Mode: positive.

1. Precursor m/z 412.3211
(412.3212 100.0)(C27H42NO2+ precursor)  (271.2054 12.2)(C19H27O+ loss of C8H15NO)  (253.1951 16.6)(C19H25+ loss of C8H17NO2)  (197.1324 1.7)(C15H17+)  (184.0736 1.7)  (175.1120 1.7)(C12H15O+)  (171.1169 2.3)(C13H15+)  (159.1170 5.6)(C12H15+)  (157.1013 8.1)(C12H13+)  (147.1169 4.6)(C11H15+)  (145.1013 3.4)(C11H13+)  (143.0855 2.0)(C11H11+)  (142.1228 2.0)  (133.1012 5.4)(C10H13+)  (131.0855 2.2)(C10H11+)  (121.1012 3.8)(C9H13+)  (119.0856 2.3)(C9H11+)  (109.1013 2.1)(C8H13+)  (107.0856 2.4)(C8H11+)  (105.0701 2.0)(C8H9+)  (93.0701 1.8)(C7H9+)  (81.0700 2.0)(C6H9+)
Call: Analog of Solasodine (CC1CCC2(NC1)OC1CC3C4CC=C5CC(O)CCC5(C)C4CCC3(C)C1C2C); mass difference -2.0157, -H2. Likely C27H41NO2, observed as [M+H]+. Most simply two fewer hydrogens (one more ring or double bond), position undetermined. The link is tentative. RT 8.4 min.

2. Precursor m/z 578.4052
(578.4053 100.0)(C33H56NO7+ precursor)  (560.3950 9.2)(C33H54NO6+ loss of H2O)  (255.2106 12.5)(C19H27+)  (173.1326 2.9)(C13H17+)  (161.1326 16.2)(C12H17+)  (159.1170 4.1)(C12H15+)  (147.1168 6.7)(C11H15+)  (145.1012 3.7)(C11H13+)  (133.1011 1.9)(C10H13+)  (126.1277 3.9)(C8H16N+)  (124.1121 2.9)(C8H14N+)  (119.0855 1.9)(C9H11+)  (114.0914 3.3)(C6H12NO+)  (107.0855 2.7)(C8H11+)  (105.0700 3.9)(C8H9+)  (97.0285 2.8)(C5H5O2+)  (95.0855 1.8)(C7H11+)  (93.0699 1.7)(C7H9+)  (91.0389 3.8)(C3H7O3+)  (85.0285 4.1)(C4H5O2+)  (81.0700 2.2)(C6H9+)  (70.0654 5.7)(C4H8N+)
Call: C33H56NO7+; most likely C33H55NO7 as [M+H]+. No structure assigned. Class: Steroids and steroid derivatives. RT 8.4 min.
Structure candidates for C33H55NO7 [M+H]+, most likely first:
- 0.46 CC1CCC2(NC1)OC1CC3C4CCC5CC(OC6OC(CO)C(O)C(O)C6O)CCC5(C)C4CCC3(C)C1C2C
- 0.54 something else

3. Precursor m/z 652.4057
(652.4062 76.0)(C35H58NO10+ precursor)  (634.3928 8.4)(C35H56NO9+ loss of H2O)  (592.3848 100.0)(C33H54NO8+ loss of C2H4O2)  (574.3742 20.2)(C33H52NO7+ loss of C2H6O3)  (545.3467 12.7)(C32H49O7+ loss of C3H9NO3)  (435.2745 6.9)(C25H39O6+)  (255.2106 43.7)(C19H27+)  (178.1228 7.1)(C11H16NO+)  (173.1328 7.2)(C13H17+)  (161.1326 32.4)(C12H17+)  (161.0962 7.3)(C11H13O+)  (159.1168 10.6)(C12H15+)  (147.1169 14.6)(C11H15+)  (145.1010 10.3)(C11H13+)  (121.0648 19.9)(C8H9O+)  (119.0855 6.2)(C9H11+)  (105.0700 10.4)(C8H9+)  (100.0757 11.4)(C5H10NO+)  (97.0285 7.3)(C5H5O2+)  (91.0390 7.9)(C3H7O3+)  (85.0286 10.4)(C4H5O2+)  (70.0654 14.2)(C4H8N+)
Call: C35H58NO10+; most likely C35H57NO10 as [M+H]+. No structure assigned. Class: Steroids and steroid derivatives. RT 8.4 min.
Structure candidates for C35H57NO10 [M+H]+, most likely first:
- 0.11 CC(=O)OC1CC(CO)CNC12OC1CC3C4CCC5CC(OC6OC(CO)C(O)C(O)C6O)CCC5(C)C4CCC3(C)C1C2C (in silico)
- 0.89 something else

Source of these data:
Source: Solanum lycopersicum
MS platform: Q Exactive
Material: Seedling
Time: 2 days post planting
Method: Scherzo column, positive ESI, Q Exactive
Extract: methanol-water (1:1)
Data set: Tomato Endophyte Positive Mode
Accession: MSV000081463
